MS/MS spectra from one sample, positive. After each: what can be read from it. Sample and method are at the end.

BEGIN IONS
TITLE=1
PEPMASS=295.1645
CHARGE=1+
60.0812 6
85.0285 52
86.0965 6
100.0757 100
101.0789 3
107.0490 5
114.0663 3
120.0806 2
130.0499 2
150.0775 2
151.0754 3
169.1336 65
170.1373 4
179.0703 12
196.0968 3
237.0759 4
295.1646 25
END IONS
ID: Formula only (level 4): C15H22N2O4, [M+H]+. Retention time: 0.8 min.
Peak assignments: 295.1646 = C15H23N2O4+ (precursor); 179.0703 = C10H11O3+; 169.1336 = C9H17N2O+; 107.0490 = C7H7O+; 100.0757 = C5H10NO+; 86.0965 = C5H12N+; 85.0285 = C4H5O2+; 60.0812 = C3H10N+

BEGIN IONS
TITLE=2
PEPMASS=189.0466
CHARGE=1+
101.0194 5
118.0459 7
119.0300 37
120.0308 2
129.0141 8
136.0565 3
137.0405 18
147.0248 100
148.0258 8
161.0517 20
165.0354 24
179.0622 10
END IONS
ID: Not annotated. Retention time: 0.2 min.

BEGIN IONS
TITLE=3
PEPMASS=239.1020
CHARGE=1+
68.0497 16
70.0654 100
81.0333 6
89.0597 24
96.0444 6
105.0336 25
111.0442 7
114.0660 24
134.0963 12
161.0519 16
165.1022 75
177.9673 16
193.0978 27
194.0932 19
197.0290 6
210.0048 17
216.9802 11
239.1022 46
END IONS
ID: C11H15N2O4+; most likely C11H14N2O4 as [M+H]+. No structure assigned. Class: Carboxylic acids and derivatives. Retention time: 0.1 min.
Possible structures for C11H14N2O4 [M+H]+ (probability): O=C(O)C1CCC2C(=O)N3CCCC3C(=O)N12 (in silico) (0.05); O=C1OC2(OC(=O)C3CCCN32)N2CCCC12 (0.05); not listed (0.90)
Peak assignments: 239.1022 = C11H15N2O4+ (precursor); 193.0978 = C10H13N2O2+ (loss of CH2O2); 165.1022 = C9H13N2O+ (loss of C2H2O3); 134.0963 = C9H12N+; 111.0442 = C6H7O2+; 105.0336 = C7H5O+; 96.0444 = C5H6NO+; 89.0597 = C4H9O2+; 81.0333 = C5H5O+; 70.0654 = C4H8N+; 68.0497 = C4H6N+

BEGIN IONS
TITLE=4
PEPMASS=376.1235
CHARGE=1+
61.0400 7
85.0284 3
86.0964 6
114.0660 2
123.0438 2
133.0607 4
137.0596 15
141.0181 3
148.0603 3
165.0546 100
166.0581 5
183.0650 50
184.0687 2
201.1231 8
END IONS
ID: C15H22NO10+; most likely C15H18O10 as [M+NH4]+. No structure assigned. Class: Organooxygen compounds. Retention time: 0.6 min.
Possible structures for C15H18O10 [M+NH4]+ (probability): O=C(O)CCc1cc(O)cc(OC2OC(C(=O)O)C(O)C(O)C2O)c1 (0.08); O=C(CCc1cc(O)cc(O)c1)OC1OC(C(=O)O)C(O)C(O)C1O (in silico) (0.03); not listed (0.89)
Peak assignments: 183.0650 = C9H11O4+; 165.0546 = C9H9O3+; 137.0596 = C8H9O2+

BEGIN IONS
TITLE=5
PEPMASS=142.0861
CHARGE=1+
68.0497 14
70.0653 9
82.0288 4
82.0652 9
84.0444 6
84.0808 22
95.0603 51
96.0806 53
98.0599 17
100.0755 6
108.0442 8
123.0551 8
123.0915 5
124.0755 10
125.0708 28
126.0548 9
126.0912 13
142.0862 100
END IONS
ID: The ion is C7H12NO2+. Class: Carboxylic acids and derivatives. Retention time: 0.4 min.
Peak assignments: 142.0862 = C7H12NO2+ (precursor); 126.0548 = C6H8NO2+ (loss of CH4); 124.0755 = C7H10NO+ (loss of H2O); 108.0442 = C6H6NO+ (loss of CH6O); 100.0755 = C5H10NO+ (loss of C2H2O); 98.0599 = C5H8NO+ (loss of C2H4O); 96.0806 = C6H10N+ (loss of CH2O2); 84.0808 = C5H10N+ (loss of C2H2O2); 84.0444 = C4H6NO+ (loss of C3H6O); 82.0652 = C5H8N+ (loss of C2H4O2); 82.0288 = C4H4NO+ (loss of C3H8O); 70.0653 = C4H8N+ (loss of C3H4O2); 68.0497 = C4H6N+ (loss of C3H6O2)

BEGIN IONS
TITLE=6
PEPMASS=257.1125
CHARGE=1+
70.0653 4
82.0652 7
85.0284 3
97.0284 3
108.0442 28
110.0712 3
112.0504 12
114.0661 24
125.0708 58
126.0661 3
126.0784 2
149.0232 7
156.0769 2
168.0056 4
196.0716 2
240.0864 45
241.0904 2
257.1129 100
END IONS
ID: C11H17N2O5+; most likely C11H16N2O5 as [M+H]+. No structure assigned. Retention time: 0.4 min.
Possible structures for C11H16N2O5 [M+H]+ (probability): 1-(beta-Ribofuranosyl)-1,4-dihydronicotinamide, NC(=O)C1=CN(C2OC(CO)C(O)C2O)C=CC1 (0.45); not listed (0.55)
Peak assignments: 257.1129 = C11H17N2O5+ (precursor); 240.0864 = C11H14NO5+ (loss of NH3); 149.0232 = C8H5O3+; 125.0708 = C6H9N2O+; 108.0442 = C6H6NO+; 97.0284 = C5H5O2+; 85.0284 = C4H5O2+; 82.0652 = C5H8N+; 70.0653 = C4H8N+

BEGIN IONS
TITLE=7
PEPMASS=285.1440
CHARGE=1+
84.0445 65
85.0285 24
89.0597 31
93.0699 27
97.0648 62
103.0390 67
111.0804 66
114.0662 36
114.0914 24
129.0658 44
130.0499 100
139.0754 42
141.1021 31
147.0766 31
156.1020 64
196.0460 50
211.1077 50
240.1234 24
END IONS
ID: Tentative composition C13H21N2O5+. Retention time: 0.9 min.
Peak assignments: 240.1234 = C12H18NO4+ (loss of CH3NO); 211.1077 = C10H15N2O3+ (loss of C3H6O2); 156.1020 = C8H14NO2+; 147.0766 = C5H11N2O3+; 141.1021 = C7H13N2O+; 139.0754 = C8H11O2+; 130.0499 = C5H8NO3+; 129.0658 = C5H9N2O2+; 114.0914 = C6H12NO+; 111.0804 = C7H11O+; 103.0390 = C4H7O3+; 97.0648 = C6H9O+; 93.0699 = C7H9+; 89.0597 = C4H9O2+; 85.0285 = C4H5O2+; 84.0445 = C4H6NO+

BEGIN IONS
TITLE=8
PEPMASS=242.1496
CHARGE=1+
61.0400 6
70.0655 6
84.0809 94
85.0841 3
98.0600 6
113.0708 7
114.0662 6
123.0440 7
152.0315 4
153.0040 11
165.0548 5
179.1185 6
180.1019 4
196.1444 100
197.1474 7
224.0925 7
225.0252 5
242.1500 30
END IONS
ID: C11H20N3O3+; most likely C11H19N3O3 as [M+H]+. No structure assigned. Class: Carboxylic acids and derivatives. Retention time: 0.8 min.
Possible structures for C11H19N3O3 [M+H]+ (probability): N6-[(2R)-3,4-Dihydro-2H-pyrrol-2-ylcarbonyl]-lysine, NC(CCCCNC(=O)C1CCC=N1)C(=O)O (0.33); 2-amino-6-[[(2S)-2-aminopent-4-ynoyl]amino]hexanoic acid, C#CCC(N)C(=O)NCCCCC(N)C(=O)O (0.05); not listed (0.62)
Peak assignments: 242.1500 = C11H20N3O3+ (precursor); 196.1444 = C10H18N3O+ (loss of CH2O2); 179.1185 = C10H15N2O+ (loss of CH5NO2); 123.0440 = C7H7O2+; 114.0662 = C4H8N3O+; 113.0708 = C5H9N2O+; 98.0600 = C5H8NO+; 84.0809 = C5H10N+; 70.0655 = C4H8N+

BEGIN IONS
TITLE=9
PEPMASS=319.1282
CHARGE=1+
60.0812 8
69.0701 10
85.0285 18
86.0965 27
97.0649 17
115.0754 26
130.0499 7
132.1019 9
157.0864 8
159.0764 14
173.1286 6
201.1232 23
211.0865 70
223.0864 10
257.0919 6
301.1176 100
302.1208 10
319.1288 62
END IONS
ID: Tentative composition C16H19N2O5+. Retention time: 0.7 min.
Peak assignments: 319.1288 = C16H19N2O5+ (precursor); 301.1176 = C16H17N2O4+ (loss of H2O); 257.0919 = C14H13N2O3+ (loss of C2H6O2); 223.0864 = C14H11N2O+ (loss of C2H8O4); 211.0865 = C13H11N2O+; 159.0764 = C6H11N2O3+; 157.0864 = C8H13O3+; 132.1019 = C6H14NO2+; 130.0499 = C5H8NO3+; 115.0754 = C6H11O2+; 97.0649 = C6H9O+; 86.0965 = C5H12N+; 85.0285 = C4H5O2+; 69.0701 = C5H9+; 60.0812 = C3H10N+

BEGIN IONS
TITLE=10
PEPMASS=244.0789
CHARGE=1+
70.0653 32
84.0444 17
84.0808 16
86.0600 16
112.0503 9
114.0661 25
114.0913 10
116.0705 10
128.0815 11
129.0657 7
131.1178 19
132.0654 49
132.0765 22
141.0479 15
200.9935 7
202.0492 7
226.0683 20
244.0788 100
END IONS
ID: C8H15NNaO6+; most likely C8H15NO6 as [M+Na]+. No structure assigned. Retention time: 0.3 min.
Possible structures for C8H15NO6 [M+Na]+ (probability): N-acetylglucosamine, CC(=O)NC1C(O)OC(CO)C(O)C1O (0.06); N-Acetyl-D-Mannosamine, CC(=O)NC(C=O)C(O)C(O)C(O)CO (0.05); not listed (0.89)
Peak assignments: 244.0788 = C8H15NNaO6+ (precursor); 226.0683 = C8H13NNaO5+ (loss of H2O); 132.0654 = C5H10NO3+; 116.0705 = C5H10NO2+; 114.0913 = C6H12NO+; 86.0600 = C4H8NO+; 84.0808 = C5H10N+; 84.0444 = C4H6NO+; 70.0653 = C4H8N+

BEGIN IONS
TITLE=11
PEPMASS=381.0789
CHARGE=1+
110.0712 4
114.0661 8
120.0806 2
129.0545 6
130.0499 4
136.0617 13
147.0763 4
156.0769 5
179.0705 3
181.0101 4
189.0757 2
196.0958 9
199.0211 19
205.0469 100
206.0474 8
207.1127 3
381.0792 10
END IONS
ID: C15H18NaO10+; most likely C15H18O10 as [M+Na]+. No structure assigned. Retention time: 0.6 min.
Peak assignments: 381.0792 = C15H18NaO10+ (precursor); 205.0469 = C9H10NaO4+; 199.0211 = C6H8NaO6+; 129.0545 = C6H9O3+

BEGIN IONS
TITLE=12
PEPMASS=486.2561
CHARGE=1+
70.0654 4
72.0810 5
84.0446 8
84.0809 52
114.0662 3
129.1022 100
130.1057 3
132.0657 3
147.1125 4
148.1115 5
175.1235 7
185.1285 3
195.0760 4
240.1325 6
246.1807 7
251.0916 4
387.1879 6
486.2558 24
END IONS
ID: The ion is C21H36N5O8+. Retention time: 0.7 min.
Peak assignments: 486.2558 = C21H36N5O8+ (precursor); 387.1879 = C16H27N4O7+ (loss of C5H9NO); 246.1807 = C11H24N3O3+; 175.1235 = C11H15N2+; 148.1115 = C10H14N+; 129.1022 = C6H13N2O+; 84.0809 = C5H10N+; 84.0446 = C4H6NO+; 72.0810 = C4H10N+

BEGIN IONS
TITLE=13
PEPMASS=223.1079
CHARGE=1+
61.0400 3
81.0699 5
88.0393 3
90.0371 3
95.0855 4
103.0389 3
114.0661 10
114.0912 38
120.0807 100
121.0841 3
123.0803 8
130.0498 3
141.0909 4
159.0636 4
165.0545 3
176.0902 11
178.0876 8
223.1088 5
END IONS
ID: C11H15N2O3+; most likely C11H14N2O3 as [M+H]+. No structure assigned. Class: Carboxylic acids and derivatives. Retention time: 0.6 min.
Peak assignments: 223.1088 = C11H15N2O3+ (precursor); 141.0909 = C8H13O2+ (loss of C3H2N2O); 123.0803 = C8H11O+; 120.0807 = C8H10N+; 114.0912 = C6H12NO+; 95.0855 = C7H11+; 81.0699 = C6H9+

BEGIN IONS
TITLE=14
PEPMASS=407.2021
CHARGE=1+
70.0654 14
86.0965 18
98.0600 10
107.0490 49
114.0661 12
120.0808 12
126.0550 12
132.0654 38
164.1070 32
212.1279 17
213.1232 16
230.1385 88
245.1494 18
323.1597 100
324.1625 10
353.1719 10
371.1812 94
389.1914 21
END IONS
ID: C17H31N2O9+; most likely C17H30N2O9 as [M+H]+. No structure assigned. Class: Carboxylic acids and derivatives. Retention time: 0.5 min.
Peak assignments: 389.1914 = C17H29N2O8+ (loss of H2O); 371.1812 = C17H27N2O7+ (loss of 2 H2O); 353.1719 = C17H25N2O6+ (loss of 3 H2O); 323.1597 = C16H23N2O5+ (loss of CH8O4); 245.1494 = C11H21N2O4+; 230.1385 = C11H20NO4+; 213.1232 = C10H17N2O3+; 212.1279 = C11H18NO3+; 164.1070 = C10H14NO+; 132.0654 = C5H10NO3+; 126.0550 = C6H8NO2+; 120.0808 = C8H10N+; 107.0490 = C7H7O+; 98.0600 = C5H8NO+; 86.0965 = C5H12N+; 70.0654 = C4H8N+

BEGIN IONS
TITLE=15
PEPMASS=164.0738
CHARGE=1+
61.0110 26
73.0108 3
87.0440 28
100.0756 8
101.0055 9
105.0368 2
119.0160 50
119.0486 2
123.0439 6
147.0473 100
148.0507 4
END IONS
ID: The ion is C6H14NO2S+. Class: Carboxylic acids and derivatives. Retention time: 0.4 min.
Peak assignments: 147.0473 = C6H11O2S+ (loss of NH3); 119.0160 = C4H7O2S+ (loss of C2H7N); 101.0055 = C4H5OS+ (loss of C2H9NO); 100.0756 = C5H10NO+ (loss of CH4OS); 87.0440 = C4H7O2+ (loss of C2H7NS); 61.0110 = C2H5S+

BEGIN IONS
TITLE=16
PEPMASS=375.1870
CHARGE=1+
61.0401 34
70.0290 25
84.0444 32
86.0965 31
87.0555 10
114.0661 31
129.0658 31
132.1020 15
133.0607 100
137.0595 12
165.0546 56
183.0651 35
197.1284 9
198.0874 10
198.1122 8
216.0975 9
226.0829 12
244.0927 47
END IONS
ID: C15H27N4O7+; most likely C15H26N4O7 as [M+H]+. No structure assigned. Retention time: 0.7 min.
Peak assignments: 244.0927 = C9H14N3O5+; 226.0829 = C9H12N3O4+; 216.0975 = C8H14N3O4+; 198.1122 = C10H16NO3+; 198.0874 = C8H12N3O3+; 197.1284 = C10H17N2O2+; 183.0651 = C9H11O4+; 165.0546 = C9H9O3+; 137.0595 = C8H9O2+; 133.0607 = C4H9N2O3+; 132.1020 = C6H14NO2+; 129.0658 = C5H9N2O2+; 114.0661 = C4H8N3O+; 87.0555 = C3H7N2O+; 86.0965 = C5H12N+; 84.0444 = C4H6NO+; 70.0290 = C3H4NO+

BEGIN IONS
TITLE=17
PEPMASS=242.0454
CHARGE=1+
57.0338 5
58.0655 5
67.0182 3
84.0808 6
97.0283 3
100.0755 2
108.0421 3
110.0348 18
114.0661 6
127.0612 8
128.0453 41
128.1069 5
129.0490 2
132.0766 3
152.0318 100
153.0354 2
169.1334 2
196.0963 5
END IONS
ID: C8H13NNaO4S+; most likely C8H13NO4S as [M+Na]+. No structure assigned. Class: Carboxylic acids and derivatives. This ion alone may not settle the call. Retention time: 0.5 min.
Peak assignments: 152.0318 = C5H7NNaO3+ (loss of C3H6OS); 84.0808 = C5H10N+; 58.0655 = C3H8N+; 57.0338 = C3H5O+

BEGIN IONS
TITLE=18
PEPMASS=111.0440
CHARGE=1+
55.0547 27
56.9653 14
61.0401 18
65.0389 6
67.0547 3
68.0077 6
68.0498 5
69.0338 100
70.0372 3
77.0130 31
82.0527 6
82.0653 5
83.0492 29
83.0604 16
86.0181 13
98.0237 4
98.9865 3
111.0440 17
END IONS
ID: The ion is C6H7O2+. Possibly formed in the source. Retention time: 0.8 min.
Peak assignments: 111.0440 = C6H7O2+ (precursor); 83.0492 = C5H7O+ (loss of CO); 69.0338 = C4H5O+ (loss of C2H2O); 65.0389 = C5H5+ (loss of CH2O2); 55.0547 = C4H7+ (loss of C2O2)

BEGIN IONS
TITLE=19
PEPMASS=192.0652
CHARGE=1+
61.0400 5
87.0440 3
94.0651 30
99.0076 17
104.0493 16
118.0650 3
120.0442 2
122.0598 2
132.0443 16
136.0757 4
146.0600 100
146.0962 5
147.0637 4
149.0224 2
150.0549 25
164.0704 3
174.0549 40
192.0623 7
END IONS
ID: The ion is C10H10NO3+. Possibly formed in the source. Retention time: 0.5 min.
Peak assignments: 174.0549 = C10H8NO2+ (loss of H2O); 150.0549 = C8H8NO2+ (loss of C2H2O); 146.0600 = C9H8NO+ (loss of CH2O2); 136.0757 = C8H10NO+ (loss of C2O2); 132.0443 = C8H6NO+ (loss of C2H4O2); 104.0493 = C7H6N+ (loss of C3H4O3); 99.0076 = C4H3O3+ (loss of C6H7N); 94.0651 = C6H8N+ (loss of C4H2O3)

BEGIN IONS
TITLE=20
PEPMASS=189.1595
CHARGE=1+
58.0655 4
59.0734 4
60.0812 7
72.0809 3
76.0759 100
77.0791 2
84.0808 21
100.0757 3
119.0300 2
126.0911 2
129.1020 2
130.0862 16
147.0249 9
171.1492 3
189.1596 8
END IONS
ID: The ion is C9H21N2O2+. Retention time: 0.3 min.
Peak assignments: 189.1596 = C9H21N2O2+ (precursor); 130.0862 = C6H12NO2+ (loss of C3H9N); 84.0808 = C5H10N+; 76.0759 = C3H10NO+; 60.0812 = C3H10N+

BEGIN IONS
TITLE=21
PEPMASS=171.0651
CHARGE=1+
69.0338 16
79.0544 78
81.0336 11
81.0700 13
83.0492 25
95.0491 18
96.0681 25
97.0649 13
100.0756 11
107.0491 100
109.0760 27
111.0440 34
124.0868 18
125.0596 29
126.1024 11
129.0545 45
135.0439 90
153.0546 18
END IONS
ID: The ion is C8H11O4+. Retention time: 0.9 min.
Peak assignments: 153.0546 = C8H9O3+ (loss of H2O); 135.0439 = C8H7O2+ (loss of 2 H2O); 129.0545 = C6H9O3+ (loss of C2H2O); 125.0596 = C7H9O2+ (loss of CH2O2); 111.0440 = C6H7O2+ (loss of C2H4O2); 107.0491 = C7H7O+ (loss of CH2O2 + H2O); 97.0649 = C6H9O+ (loss of C2H2O3); 95.0491 = C6H7O+ (loss of C2H4O3); 83.0492 = C5H7O+ (loss of C3H4O3); 81.0700 = C6H9+ (loss of C2H2O4); 81.0336 = C5H5O+ (loss of C3H6O3); 79.0544 = C6H7+ (loss of C2H4O4); 69.0338 = C4H5O+

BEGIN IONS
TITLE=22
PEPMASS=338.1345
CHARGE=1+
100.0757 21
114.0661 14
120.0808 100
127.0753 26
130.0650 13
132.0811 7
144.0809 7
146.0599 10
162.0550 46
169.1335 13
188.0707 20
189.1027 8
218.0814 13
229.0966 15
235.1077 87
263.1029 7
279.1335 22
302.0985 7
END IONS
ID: C15H20N3O6+; most likely C15H19N3O6 as [M+H]+. No structure assigned. Retention time: 0.8 min.
Possible structures for C15H19N3O6 [M+H]+ (probability): Asp-Phe-Gly, NC(CC(=O)O)C(=O)NC(Cc1ccccc1)C(=O)NCC(=O)O (0.09); NC(CC(=O)NC(Cc1ccccc1)C(=O)NCC(=O)O)C(=O)O (in silico) (0.04); not listed (0.87)
Peak assignments: 279.1335 = C14H19N2O4+ (loss of CHNO2); 263.1029 = C13H15N2O4+ (loss of C2H5NO2); 235.1077 = C12H15N2O3+; 229.0966 = C13H13N2O2+; 218.0814 = C12H12NO3+; 189.1027 = C11H13N2O+; 188.0707 = C11H10NO2+; 169.1335 = C9H17N2O+; 162.0550 = C9H8NO2+; 146.0599 = C9H8NO+; 144.0809 = C10H10N+; 132.0811 = C9H10N+; 130.0650 = C9H8N+; 127.0753 = C7H11O2+; 120.0808 = C8H10N+; 114.0661 = C4H8N3O+; 100.0757 = C5H10NO+

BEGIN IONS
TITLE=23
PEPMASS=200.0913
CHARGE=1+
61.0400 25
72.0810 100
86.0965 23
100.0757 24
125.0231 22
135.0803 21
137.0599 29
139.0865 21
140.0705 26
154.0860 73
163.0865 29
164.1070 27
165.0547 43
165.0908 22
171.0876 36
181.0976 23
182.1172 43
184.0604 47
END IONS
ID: The ion is C9H14NO4+. Retention time: 0.6 min.
Peak assignments: 184.0604 = C8H10NO4+ (loss of CH4); 165.0547 = C9H9O3+ (loss of H2O + NH3); 154.0860 = C8H12NO2+ (loss of CH2O2); 140.0705 = C7H10NO2+ (loss of C2H4O2); 137.0599 = C8H9O2+ (loss of CH5NO2); 125.0231 = C6H5O3+ (loss of C3H9NO); 100.0757 = C5H10NO+; 86.0965 = C5H12N+; 72.0810 = C4H10N+

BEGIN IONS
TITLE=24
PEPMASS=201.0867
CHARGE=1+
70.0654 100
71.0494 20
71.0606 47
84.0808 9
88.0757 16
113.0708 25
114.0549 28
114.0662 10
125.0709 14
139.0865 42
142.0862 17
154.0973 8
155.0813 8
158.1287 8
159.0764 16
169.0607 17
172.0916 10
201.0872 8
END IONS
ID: The ion is C8H13N2O4+. Retention time: 0.3 min.
Peak assignments: 201.0872 = C8H13N2O4+ (precursor); 169.0607 = C7H9N2O3+ (loss of CH4O); 159.0764 = C6H11N2O3+ (loss of C2H2O); 155.0813 = C7H11N2O2+ (loss of CH2O2); 142.0862 = C7H12NO2+ (loss of CHNO2); 139.0865 = C7H11N2O+ (loss of CH2O3); 125.0709 = C6H9N2O+ (loss of C2H4O3); 114.0549 = C5H8NO2+ (loss of C3H5NO2); 113.0708 = C5H9N2O+ (loss of C3H4O3); 88.0757 = C4H10NO+; 84.0808 = C5H10N+; 71.0606 = C3H7N2+; 71.0494 = C4H7O+; 70.0654 = C4H8N+

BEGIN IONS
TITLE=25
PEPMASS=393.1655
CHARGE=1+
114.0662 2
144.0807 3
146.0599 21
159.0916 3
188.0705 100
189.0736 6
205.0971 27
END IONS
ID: Unassigned. Retention time: 0.8 min.

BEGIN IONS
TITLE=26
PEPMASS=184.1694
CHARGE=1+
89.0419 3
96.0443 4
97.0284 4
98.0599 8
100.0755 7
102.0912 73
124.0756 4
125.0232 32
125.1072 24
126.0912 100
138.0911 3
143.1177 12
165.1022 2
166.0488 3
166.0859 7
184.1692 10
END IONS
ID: The ion is C11H22NO+. Retention time: 0.6 min.
Peak assignments: 184.1692 = C11H22NO+ (precursor); 126.0912 = C7H12NO+ (loss of C4H10); 102.0912 = C5H12NO+ (loss of C6H10); 100.0755 = C5H10NO+ (loss of C6H12); 98.0599 = C5H8NO+ (loss of C6H14)

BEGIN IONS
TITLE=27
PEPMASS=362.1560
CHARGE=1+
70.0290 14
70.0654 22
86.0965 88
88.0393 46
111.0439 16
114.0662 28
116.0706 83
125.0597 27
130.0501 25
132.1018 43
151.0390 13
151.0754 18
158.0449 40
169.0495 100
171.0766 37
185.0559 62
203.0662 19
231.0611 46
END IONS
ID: C14H24N3O8+; most likely C14H23N3O8 as [M+H]+. No structure assigned. Class: Polypeptides. Retention time: 0.7 min.
Possible structures for C14H23N3O8 [M+H]+ (probability): Asp-Asp-Ile, CCC(C)C(NC(=O)C(CC(=O)O)NC(=O)C(N)CC(=O)O)C(=O)O (0.13); Asp-Asp-Leu, CC(C)CC(NC(=O)C(CC(=O)O)NC(=O)C(N)CC(=O)O)C(=O)O (0.11); not listed (0.76)
Peak assignments: 231.0611 = C8H11N2O6+; 203.0662 = C7H11N2O5+; 185.0559 = C7H9N2O4+; 171.0766 = C7H11N2O3+; 169.0495 = C8H9O4+; 158.0449 = C6H8NO4+; 151.0754 = C9H11O2+; 151.0390 = C8H7O3+; 132.1018 = C6H14NO2+; 130.0501 = C5H8NO3+; 125.0597 = C7H9O2+; 116.0706 = C5H10NO2+; 114.0662 = C4H8N3O+; 111.0439 = C6H7O2+; 88.0393 = C3H6NO2+; 86.0965 = C5H12N+; 70.0654 = C4H8N+; 70.0290 = C3H4NO+

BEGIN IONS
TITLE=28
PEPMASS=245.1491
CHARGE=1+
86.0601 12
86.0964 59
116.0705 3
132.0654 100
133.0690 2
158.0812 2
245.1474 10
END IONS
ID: The ion is C11H21N2O4+. Class: Carboxylic acids and derivatives. Retention time: 0.4 min.
Peak assignments: 245.1474 = C11H21N2O4+ (precursor); 132.0654 = C5H10NO3+; 86.0964 = C5H12N+; 86.0601 = C4H8NO+

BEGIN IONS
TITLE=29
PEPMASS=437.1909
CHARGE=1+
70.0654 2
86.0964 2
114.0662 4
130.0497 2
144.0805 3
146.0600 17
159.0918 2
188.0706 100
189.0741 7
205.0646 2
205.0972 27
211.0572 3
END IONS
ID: No confident match or formula. Retention time: 0.9 min.

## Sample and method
Sample origin: Homo sapiens
Mass spectrometer: Q Exactive
Preparation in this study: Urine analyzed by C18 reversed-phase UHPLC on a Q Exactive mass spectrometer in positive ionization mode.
Material: urine
Clinical group: type 1 diabetes
Method: C18 RP-UHPLC positive mode, Q Exactive
Project: SEED Grants - - Urine
MassIVE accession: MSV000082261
